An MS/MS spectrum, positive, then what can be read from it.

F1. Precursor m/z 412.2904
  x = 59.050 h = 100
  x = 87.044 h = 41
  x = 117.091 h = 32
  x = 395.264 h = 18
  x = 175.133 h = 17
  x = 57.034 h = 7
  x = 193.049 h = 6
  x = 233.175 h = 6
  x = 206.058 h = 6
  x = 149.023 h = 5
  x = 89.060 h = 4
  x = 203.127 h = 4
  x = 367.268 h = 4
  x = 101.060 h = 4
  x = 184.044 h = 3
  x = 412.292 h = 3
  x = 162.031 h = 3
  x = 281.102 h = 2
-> Best ion formula, uncertain: C19H42NO8+. Confidence 0.66. RT = 11.9 min Collision energy 30.
Candidates for C19H38O8 [M+NH4]+, with the chance of each: CC(COC(C)COC(C)COC(C)COC(C)COC(C)CO)OC=O (in silico), p=0.10; CC(O)COC(C)COC(C)COC(C)COC(C)COC(C)COC=O (in silico), p=0.06; something else, p=0.84
Peaks: m/z 57.034 C3H5O+; m/z 59.050 C3H7O+; m/z 87.044 C4H7O2+; m/z 89.060 C4H9O2+; m/z 117.091 C6H13O2+; m/z 149.023 C8H5O3+; m/z 175.133 C9H19O3+; m/z 203.127 C10H19O4+; m/z 233.175 C12H25O4+ (C7H17NO4 lost); m/z 367.268 C18H39O7+ (CH3NO lost); m/z 395.264 C19H39O8+ (NH3 lost); m/z 412.292 precursor

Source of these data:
Acquired on: Thermo Scientific Q Exactive Plus
Repository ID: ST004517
